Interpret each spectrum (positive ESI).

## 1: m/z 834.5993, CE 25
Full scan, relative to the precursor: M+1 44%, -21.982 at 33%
184.0731:999[C5H15NO4P+] 301.2328:75 374.0879:63 747.1129:61
Interpretation: Ion C48H85NO8P+, likely [M+H]+ of C48H84NO8P; structure open. Likely class: Glycerophospholipids. RT = 0.2 min

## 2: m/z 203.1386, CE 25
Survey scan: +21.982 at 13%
98.0602:69[C5H8NO+] 144.0655:107[C6H10NO3+] 144.9223:56 161.0972:53 191.1511:51 203.1388:999[C9H19N2O3+ precursor]
Interpretation: Ion formula C9H19N2O3+; adduct and structure open. RT = 0.3 min

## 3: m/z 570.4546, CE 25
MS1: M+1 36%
89.0600:999[C4H9O2+] 133.0854:863[C6H13O3+] 177.1118:355[C8H17O4+] 300.0663:164 301.2361:210 371.2261:205
Interpretation: Ion C29H64NO9+, likely [M+NH4]+ of C29H60O9; structure open. Likely class: Organooxygen compounds. RT = 0.3 min.
Candidates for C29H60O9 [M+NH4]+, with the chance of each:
  CCCCCCCCCCCC(C)OCCOCCOCCOCCOCCOCCOCCOCCO (0.26)
  CCCCCCCCCCCCCOCCOCCOCCOCCOCCOCCOCCOCCO (0.14)
  CCCCCCCCCCC(CC)OCCOCCOCCOCCOCCOCCOCCOCCO (in silico) (0.04)
  CCCCCCC(CCCCCC)OCCOCCOCCOCCOCCOCCOCCOCCO (in silico) (0.03)
  none of these (0.53)

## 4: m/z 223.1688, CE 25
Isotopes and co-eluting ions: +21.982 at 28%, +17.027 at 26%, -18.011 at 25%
79.0544:407[C6H7+] 95.0494:534[C6H7O+] 95.0855:773[C7H11+] 97.0649:441[C6H9O+] 107.0855:533[C8H11+] 119.0852:426[C9H11+] 121.0652:375[C8H9O+] 121.1012:581[C9H13+] 123.9548:510 187.1474:685 194.2366:410 205.1225:487 223.1688:999[C14H23O2+ precursor]
Interpretation: Ion formula C14H23O2+; adduct and structure open. RT = 0.5 min.
Candidates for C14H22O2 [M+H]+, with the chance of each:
  5,5,8-trimethyl-10-oxatricyclo[6.2.2.01,6]dodecan-9-one, CC12CCC3(CCCC(C)(C)C3C1)OC2=O (0.13)
  8,12,12-trimethyl-4-oxatricyclo[6.4.0.01,3]dodecan-5-one, CC1(C)CCCC2(C)CCC(=O)OC3CC312 (0.06)
  4,12-dimethyl-13-oxabicyclo[10.1.0]tridec-8-en-6-one, CC1CCC2OC2(C)CCC=CCC(=O)C1 (0.05)
  none of these (0.76)

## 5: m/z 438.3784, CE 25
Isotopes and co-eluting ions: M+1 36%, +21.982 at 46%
89.0602:532 133.0860:951 155.0103:768 218.8856:240 239.1484:999[C10H23O6+]
Interpretation: Ion C23H52NO6+, likely [M+NH4]+ of C23H48O6; structure open. Likely class: Organooxygen compounds. RT = 0.5 min.
Candidates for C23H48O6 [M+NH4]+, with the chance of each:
  2-[2-[2-[2-(2-tridecoxyethoxy)ethoxy]ethoxy]ethoxy]ethanol, CCCCCCCCCCCCCOCCOCCOCCOCCOCCO (0.12)
  CCCCCCCCCCCC(C)OCCOCCOCCOCCOCCO (in silico) (0.06)
  none of these (0.82)

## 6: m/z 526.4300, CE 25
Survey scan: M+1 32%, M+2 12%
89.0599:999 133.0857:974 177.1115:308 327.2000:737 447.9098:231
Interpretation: Ion C27H60NO8+, likely [M+NH4]+ of C27H56O8; structure open. Likely class: Organooxygen compounds. RT = 0.8 min.
Candidates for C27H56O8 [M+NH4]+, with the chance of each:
  CCCCCCCCCCCCCOCCOCCOCCOCCOCCOCCOCCO (0.19)
  CCCCCCCCCCCC(C)OCCOCCOCCOCCOCCOCCOCCO (in silico) (0.10)
  none of these (0.71)

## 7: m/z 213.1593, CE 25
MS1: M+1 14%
110.0599:14[C6H8NO+] 116.0707:41[C5H10NO2+] 124.0757:32[C7H10NO+] 149.0960:9 152.1067:16[C9H14NO+] 153.1019:343[C8H13N2O+] 167.0700:10 177.0907:27 183.1489:8 195.1007:8 195.1488:106[C11H19N2O+] 196.1691:11 213.1592:999[C11H21N2O2+ precursor]
Interpretation: Ion formula C11H21N2O2+; adduct and structure open. RT = 0.9 min

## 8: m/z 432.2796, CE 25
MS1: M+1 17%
89.0600:999[C4H9O2+] 117.8851:54 132.1396:54 133.0858:904[C6H13O3+] 137.0454:265[C4H9O5+] 138.0489:62 177.1123:340[C8H17O4+] 228.9390:123 264.9450:56 273.8365:53 415.2513:258
Interpretation: [M+NH4]+ of C18H38O10: Nonaethylene glycol, OCCOCCOCCOCCOCCOCCOCCOCCOCCO, or an isomer much like it. Likely class: Organooxygen compounds. RT = 0.9 min.
Candidates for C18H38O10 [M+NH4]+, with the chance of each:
  Nonaethylene glycol, OCCOCCOCCOCCOCCOCCOCCOCCOCCO (0.47)
  none of these (0.53)

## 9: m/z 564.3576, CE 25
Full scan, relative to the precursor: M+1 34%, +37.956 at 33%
86.8668:100 89.0600:999[C4H9O2+ (*CCOCCO)] 118.0862:94 133.0856:971[C6H13O3+ (*CCOCCOCCO)] 177.1118:309[C8H17O4+ (*CCOCCOCCOCCO)] 327.1958:98 542.9962:124 547.3305:194
Interpretation: [M+NH4]+ of C24H50O13: dodecaethylene glycol, OCCOCCOCCOCCOCCOCCOCCOCCOCCOCCOCCOCCO. Likely class: Organooxygen compounds. RT = 0.9 min.
Candidates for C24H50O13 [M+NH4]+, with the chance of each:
  dodecaethylene glycol, OCCOCCOCCOCCOCCOCCOCCOCCOCCOCCOCCOCCO (0.95)
  none of these (0.05)

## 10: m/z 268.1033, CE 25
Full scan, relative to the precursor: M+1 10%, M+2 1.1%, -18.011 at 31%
136.0615:999[C5H6N5+] 268.1032:286[C10H14N5O4+ precursor]
Interpretation: Ion formula C10H14N5O4+; adduct and structure open. RT = 1.0 min.
Candidates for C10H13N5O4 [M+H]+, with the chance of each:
  Adenosine, Nc1ncnc2c1ncn2C1OC(CO)C(O)C1O (0.27)
  2-(hydroxymethyl)-5-(2-imino-1H-purin-9-yl)oxolane-3,4-diol, N=c1nc2c(c[nH]1)ncn2C1OC(CO)C(O)C1O (0.04)
  none of these (0.69)

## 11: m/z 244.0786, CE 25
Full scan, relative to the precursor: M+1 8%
85.0290:18 112.0506:512 124.0367:18 143.0318:19 185.0802:14 226.0681:138[C8H13NNaO5+] 244.0786:999[C8H15NNaO6+ precursor]
Interpretation: Ion C8H15NNaO6+, likely [M+Na]+ of C8H15NO6; structure open. Likely class: Organooxygen compounds. RT = 1.0 min.
Candidates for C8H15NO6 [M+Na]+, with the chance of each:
  N-Acetyl-D-Mannosamine, CC(=O)NC(C=O)C(O)C(O)C(O)CO (0.23)
  N-acetylglucosamine, CC(=O)NC1C(O)OC(CO)C(O)C1O (0.11)
  O=CCNC1C(O)OC(CO)C(O)C1O (0.03)
  none of these (0.63)

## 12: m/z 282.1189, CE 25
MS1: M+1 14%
102.0917:24 136.0615:63[C5H6N5+] 150.0771:999[C6H8N5+] 282.1172:83[C11H16N5O4+ precursor]
Interpretation: Ion formula C11H16N5O4+; adduct and structure open. RT = 1.0 min

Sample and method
Species: Mus musculus
MS platform: Thermo Q Exactive Plus Orbitrap
Study design: Hepatic lipidomics in mice tests how overexpressed LBP (LBP knock-in) changes liver lipid composition on normal or 16-week high-fat diet. A second set compares wild-type mice after 24 h fasting with and without 3 h N-acetylcysteine treatment.
Material: liver
Genotype: wild type
Method: positive mode, reversed phase C18
Treatment: 24 h fasting then N-acetylcysteine
Time: 3 h NAC
Title: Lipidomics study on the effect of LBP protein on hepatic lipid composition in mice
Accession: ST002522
